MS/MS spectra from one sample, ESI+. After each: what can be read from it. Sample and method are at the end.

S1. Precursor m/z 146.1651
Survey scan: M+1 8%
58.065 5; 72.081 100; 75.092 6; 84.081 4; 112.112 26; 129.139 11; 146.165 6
C7H19N3, seen as [M+H]+. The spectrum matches spermidine, NCCCCNCCCN (MSI level 2). Eluted at 17.3 min. CE 40.
Assigned peaks: 146.165: C7H20N3+ (precursor); 129.139: C7H17N2+; 75.092: C3H11N2+; 72.081: C4H10N+; 58.065: C3H8N+

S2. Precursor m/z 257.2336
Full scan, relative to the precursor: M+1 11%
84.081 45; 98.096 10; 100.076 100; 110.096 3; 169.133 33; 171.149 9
Ion C13H29N4O+, likely [M+H]+ of C13H28N4O; structure open. (p = 0.74). Eluted at 17.0 min. CE 40.
Assigned peaks: 171.149: C9H19N2O+; 169.133: C9H17N2O+; 100.076: C5H10NO+; 98.096: C6H12N+; 84.081: C5H10N+

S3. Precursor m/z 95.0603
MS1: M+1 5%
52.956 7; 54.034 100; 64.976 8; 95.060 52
Composition C5H7N2+; not identified further. (p = 0.99). Eluted at 17.0 min. CE 40.
Assigned peaks: 95.060: C5H7N2+ (precursor); 54.034: C3H4N+

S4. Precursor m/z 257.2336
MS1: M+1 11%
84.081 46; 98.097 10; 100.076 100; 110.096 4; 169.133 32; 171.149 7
Ion C13H29N4O+, likely [M+H]+ of C13H28N4O; structure open. (p = 0.74). Eluted at 17.2 min. CE 40.
Assigned peaks: 171.149: C9H19N2O+; 169.133: C9H17N2O+; 100.076: C5H10NO+; 98.097: C6H12N+; 84.081: C5H10N+

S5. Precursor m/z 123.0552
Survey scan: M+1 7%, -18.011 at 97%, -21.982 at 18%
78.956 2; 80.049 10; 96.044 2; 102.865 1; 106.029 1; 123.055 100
Ion C6H7N2O+, likely [M+H]+ of C6H6N2O; structure open. (p = 0.88). Eluted at 17.1 min. CE 40.
Assigned peaks: 123.055: C6H7N2O+ (precursor); 106.029: C6H4NO+; 96.044: C5H6NO+; 80.049: C5H6N+
Ranked candidates for C6H6N2O [M+H]+: Nicotinamide, NC(=O)c1cccnc1 48%; Isonicotinamide, NC(=O)c1ccncc1 10%; none of these 42%

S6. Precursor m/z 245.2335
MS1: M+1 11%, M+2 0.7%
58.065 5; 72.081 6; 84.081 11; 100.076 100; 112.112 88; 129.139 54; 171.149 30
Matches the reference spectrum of N1-acetylspermine. Formula C12H28N4O, ion [M+H]+, structure CC(=O)NCCCNCCCCNCCCN. Class: Carboxylic acids and derivatives. Eluted at 17.0 min. CE 40.
Assigned peaks: 171.149: C9H19N2O+; 129.139: C7H17N2+; 112.112: C7H14N+; 100.076: C5H10NO+; 84.081: C5H10N+; 72.081: C4H10N+; 58.065: C3H8N+

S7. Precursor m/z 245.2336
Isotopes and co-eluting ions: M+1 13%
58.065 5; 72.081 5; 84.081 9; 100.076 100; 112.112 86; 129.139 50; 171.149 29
N1-acetylspermine, C12H28N4O, [M+H]+, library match (level 2). SMILES C(CCNCCCCNCCCN)NC(C)=O. Eluted at 17.2 min. CE 40.
Assigned peaks: 171.149: C9H19N2O+; 129.139: C7H17N2+; 112.112: C7H14N+; 100.076: C5H10NO+; 84.081: C5H10N+; 72.081: C4H10N+; 58.065: C3H8N+

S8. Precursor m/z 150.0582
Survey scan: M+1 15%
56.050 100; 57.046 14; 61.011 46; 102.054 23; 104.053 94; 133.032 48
[M+H]+ of Methionine (C5H11NO2S); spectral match. CSCCC(N)C(=O)O. Eluted at 17.0 min. CE 40.
Assigned peaks: 133.032: C5H9O2S+; 104.053: C4H10NS+; 102.054: C4H8NO2+; 61.011: C2H5S+; 56.050: C3H6N+

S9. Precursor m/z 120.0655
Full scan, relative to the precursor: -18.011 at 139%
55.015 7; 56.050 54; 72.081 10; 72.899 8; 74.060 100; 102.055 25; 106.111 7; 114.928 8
Ion C4H10NO3+, likely [M+H]+ of C4H9NO3; structure open. Likely class: Carboxylic acids and derivatives. (p = 0.98). Eluted at 17.2 min. CE 40.
Assigned peaks: 102.055: C4H8NO2+; 74.060: C3H8NO+; 56.050: C3H6N+
Ranked candidates for C4H9NO3 [M+H]+: threonine, CC(O)C(N)C(=O)O 16%; none of these 84%

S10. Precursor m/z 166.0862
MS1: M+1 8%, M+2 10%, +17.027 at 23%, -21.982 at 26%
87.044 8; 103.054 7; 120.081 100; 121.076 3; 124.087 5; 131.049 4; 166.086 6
Best structure, with high confidence: Phenylalanine, NC(Cc1ccccc1)C(=O)O (C9H11NO2, [M+H]+). Likely class: Carboxylic acids and derivatives. (p = 0.93). Eluted at 17.3 min. CE 40.
Assigned peaks: 166.086: C9H12NO2+ (precursor); 131.049: C9H7O+; 120.081: C8H10N+ phenylalanine immonium; 103.054: C8H7+; 87.044: C4H7O2+
Ranked candidates for C9H11NO2 [M+H]+: Phenylalanine, NC(Cc1ccccc1)C(=O)O 93%; none of these 7%

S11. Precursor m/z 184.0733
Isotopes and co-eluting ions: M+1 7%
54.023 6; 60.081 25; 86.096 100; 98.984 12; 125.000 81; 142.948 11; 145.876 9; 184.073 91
Best structure, with high confidence: Phosphocholine, C[N+](C)(C)CCOP(=O)([O-])O (C5H15NO4P, [M]+). (p = 0.96). Eluted at 17.0 min. CE 40.
Assigned peaks: 184.073: C5H15NO4P+ (precursor); 125.000: C2H6O4P+; 98.984: H4O4P+; 86.096: C5H12N+; 60.081: C3H10N+ protonated trimethylamine
Ranked candidates for C5H14NO4P [M]+: Phosphocholine, C[N+](C)(C)CCOP(=O)([O-])O 96%; none of these 4%

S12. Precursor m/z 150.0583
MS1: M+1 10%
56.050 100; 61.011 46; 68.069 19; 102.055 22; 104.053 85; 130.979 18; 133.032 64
[M+H]+, C5H11NO2S, CSCCC(N)C(=O)O, Methionine [level 2]. Eluted at 17.2 min. CE 40.
Assigned peaks: 133.032: C5H9O2S+; 104.053: C4H10NS+; 102.055: C4H8NO2+; 61.011: C2H5S+; 56.050: C3H6N+

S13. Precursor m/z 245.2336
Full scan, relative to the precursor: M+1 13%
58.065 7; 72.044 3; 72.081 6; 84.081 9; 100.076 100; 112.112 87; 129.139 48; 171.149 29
Putatively N1-acetylspermine (C12H28N4O, [M+H]+): CC(=O)NCCCNCCCCNCCCN. (Carboxylic acids and derivatives). Eluted at 17.4 min. CE 40.
Assigned peaks: 171.149: C9H19N2O+; 129.139: C7H17N2+; 112.112: C7H14N+; 100.076: C5H10NO+; 84.081: C5H10N+; 72.044: C3H6NO+; 58.065: C3H8N+

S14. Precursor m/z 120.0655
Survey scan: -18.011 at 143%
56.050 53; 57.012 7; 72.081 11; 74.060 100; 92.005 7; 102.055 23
Ion C4H10NO3+, likely [M+H]+ of C4H9NO3; structure open. Likely class: Carboxylic acids and derivatives. (p = 0.99). Eluted at 17.0 min. CE 40.
Assigned peaks: 102.055: C4H8NO2+; 74.060: C3H8NO+; 56.050: C3H6N+
Ranked candidates for C4H9NO3 [M+H]+: threonine, CC(O)C(N)C(=O)O 16%; none of these 84%

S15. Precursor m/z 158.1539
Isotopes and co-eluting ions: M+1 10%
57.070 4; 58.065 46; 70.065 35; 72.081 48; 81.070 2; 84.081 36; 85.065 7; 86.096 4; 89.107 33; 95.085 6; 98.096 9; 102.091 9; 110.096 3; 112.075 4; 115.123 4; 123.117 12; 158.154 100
Ion C9H20NO+, likely [M+H]+ of C9H19NO; structure open. (p = 0.74). Eluted at 17.1 min. CE 40.
Assigned peaks: 158.154: C9H20NO+ (precursor); 123.117: C9H15+; 110.096: C7H12N+; 102.091: C5H12NO+; 98.096: C6H12N+; 95.085: C7H11+; 86.096: C5H12N+; 85.065: C5H9O+; 84.081: C5H10N+; 72.081: C4H10N+; 70.065: C4H8N+; 58.065: C3H8N+; 57.070: C4H9+
Ranked candidates for C9H19NO [M+H]+: 2,2,6,6-Tetramethyl-4-piperidinol, CC1(C)CC(O)CC(C)(C)N1 44%; none of these 56%

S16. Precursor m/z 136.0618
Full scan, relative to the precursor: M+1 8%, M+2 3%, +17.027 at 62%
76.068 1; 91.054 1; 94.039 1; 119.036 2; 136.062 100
Composition C5H6N5+; not identified further. (p = 1.00). Eluted at 17.1 min. CE 40.
Assigned peaks: 136.062: C5H6N5+ (precursor); 119.036: C5H3N4+; 94.039: C4H4N3+

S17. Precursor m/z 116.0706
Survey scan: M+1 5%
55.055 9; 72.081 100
Composition C5H10NO2+; not identified further. (p = 1.00). Eluted at 17.0 min. CE 40.
Assigned peaks: 72.081: C4H10N+; 55.055: C4H7+

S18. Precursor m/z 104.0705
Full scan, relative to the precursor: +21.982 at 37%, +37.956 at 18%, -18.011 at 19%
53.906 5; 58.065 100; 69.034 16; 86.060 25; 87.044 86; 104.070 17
Ion C4H10NO2+, likely [M+H]+ of C4H9NO2; structure open. (p = 0.99). Eluted at 17.0 min. CE 40.
Assigned peaks: 104.070: C4H10NO2+ (precursor); 87.044: C4H7O2+; 86.060: C4H8NO+; 69.034: C4H5O+; 58.065: C3H8N+
Ranked candidates for C4H9NO2 [M+H]+: gamma-Aminobutyric acid, NCCCC(=O)O 19%; none of these 81%

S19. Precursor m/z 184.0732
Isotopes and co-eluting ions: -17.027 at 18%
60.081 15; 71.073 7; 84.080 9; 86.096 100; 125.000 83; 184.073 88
Best structure, with high confidence: Phosphocholine, C[N+](C)(C)CCOP(=O)([O-])O (C5H15NO4P, [M]+). (p = 0.96). Eluted at 17.2 min. CE 40.
Assigned peaks: 184.073: C5H15NO4P+ (precursor); 125.000: C2H6O4P+; 86.096: C5H12N+; 84.080: C5H10N+; 60.081: C3H10N+ protonated trimethylamine
Ranked candidates for C5H14NO4P [M]+: Phosphocholine, C[N+](C)(C)CCOP(=O)([O-])O 96%; none of these 4%

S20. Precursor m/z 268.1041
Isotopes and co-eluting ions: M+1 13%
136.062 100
Composition C10H14N5O4+; not identified further. (p = 0.95). Eluted at 17.1 min. CE 40.
Assigned peaks: 136.062: C5H6N5+
Ranked candidates for C10H13N5O4 [M+H]+: 2-(hydroxymethyl)-5-(2-imino-1H-purin-9-yl)oxolane-3,4-diol, N=c1nc2c(c[nH]1)ncn2C1OC(CO)C(O)C1O 23%; Adenosine, Nc1ncnc2c1ncn2C1OC(CO)C(O)C1O 8%; Nc1nncc2c1ncn2C1OC(CO)C(O)C1O 5%; none of these 64%

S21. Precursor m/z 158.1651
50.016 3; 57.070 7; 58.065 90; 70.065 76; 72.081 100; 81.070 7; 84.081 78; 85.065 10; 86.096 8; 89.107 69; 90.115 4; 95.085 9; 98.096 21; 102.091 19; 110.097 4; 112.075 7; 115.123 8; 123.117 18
Ion C8H20N3+, likely [M+H]+ of C8H19N3; structure open. Likely class: Organonitrogen compounds. (p = 0.94). Eluted at 17.0 min. CE 40.
Assigned peaks: 115.123: C6H15N2+; 98.096: C6H12N+; 89.107: C4H13N2+; 86.096: C5H12N+; 84.081: C5H10N+; 81.070: C6H9+; 72.081: C4H10N+; 70.065: C4H8N+; 58.065: C3H8N+; 57.070: C4H9+
Ranked candidates for C8H19N3 [M+H]+: NCC=CCNCCCCN (in silico) 15%; CNCCCNCC=CCN (in silico) 3%; none of these 82%

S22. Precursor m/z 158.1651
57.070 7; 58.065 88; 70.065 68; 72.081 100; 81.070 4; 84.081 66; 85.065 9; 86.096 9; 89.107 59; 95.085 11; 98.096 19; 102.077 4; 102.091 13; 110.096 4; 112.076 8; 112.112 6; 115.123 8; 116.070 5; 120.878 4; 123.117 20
Ion C8H20N3+, likely [M+H]+ of C8H19N3; structure open. Likely class: Organonitrogen compounds. (p = 0.93). Eluted at 17.2 min. CE 40.
Assigned peaks: 115.123: C6H15N2+; 112.112: C7H14N+; 98.096: C6H12N+; 89.107: C4H13N2+; 86.096: C5H12N+; 84.081: C5H10N+; 81.070: C6H9+; 72.081: C4H10N+; 70.065: C4H8N+; 58.065: C3H8N+; 57.070: C4H9+
Ranked candidates for C8H19N3 [M+H]+: NCC=CCNCCCCN (in silico) 15%; CNCCCNCC=CCN (in silico) 3%; none of these 82%

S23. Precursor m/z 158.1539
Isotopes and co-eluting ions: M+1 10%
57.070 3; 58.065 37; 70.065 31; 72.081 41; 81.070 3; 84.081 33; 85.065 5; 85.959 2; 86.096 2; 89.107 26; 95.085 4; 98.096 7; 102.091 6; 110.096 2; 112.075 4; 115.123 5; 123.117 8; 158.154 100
Ion C9H20NO+, likely [M+H]+ of C9H19NO; structure open. (p = 0.74). Eluted at 16.9 min. CE 40.
Assigned peaks: 158.154: C9H20NO+ (precursor); 123.117: C9H15+; 110.096: C7H12N+; 102.091: C5H12NO+; 98.096: C6H12N+; 95.085: C7H11+; 85.065: C5H9O+; 84.081: C5H10N+; 81.070: C6H9+; 72.081: C4H10N+; 70.065: C4H8N+; 58.065: C3H8N+; 57.070: C4H9+
Ranked candidates for C9H19NO [M+H]+: 2,2,6,6-Tetramethyl-4-piperidinol, CC1(C)CC(O)CC(C)(C)N1 44%; none of these 56%

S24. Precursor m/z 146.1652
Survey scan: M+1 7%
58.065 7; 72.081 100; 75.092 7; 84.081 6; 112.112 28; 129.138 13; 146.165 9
Neutral formula C7H19N3 ([M+H]+); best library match spermidine, SMILES NCCCCNCCCN. Eluted at 17.1 min. CE 40.
Assigned peaks: 146.165: C7H20N3+ (precursor); 129.138: C7H17N2+; 75.092: C3H11N2+; 72.081: C4H10N+; 58.065: C3H8N+

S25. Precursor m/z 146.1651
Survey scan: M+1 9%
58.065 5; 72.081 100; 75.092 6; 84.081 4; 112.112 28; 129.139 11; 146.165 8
Putatively spermidine (C7H19N3, [M+H]+): NCCCCNCCCN. Belongs to Organic nitrogen compounds / Organonitrogen compounds. Eluted at 16.9 min. CE 40.
Assigned peaks: 146.165: C7H20N3+ (precursor); 129.139: C7H17N2+; 75.092: C3H11N2+; 72.081: C4H10N+; 58.065: C3H8N+

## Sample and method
Organism or sample type: Homo sapiens
Mass spectrometer: Thermo Q Exactive Plus Orbitrap
Clinical group: glioblastoma
Material: peripheral blood myeloid cells
Sample: chromatography: HILIC; Water''s Xbridge amide (100 x 3mm, 3.5 um); treatment: PBMC
Title: Title: Myeloid cell-derived creatine in the hypoxic niche promotes glioblastoma growth
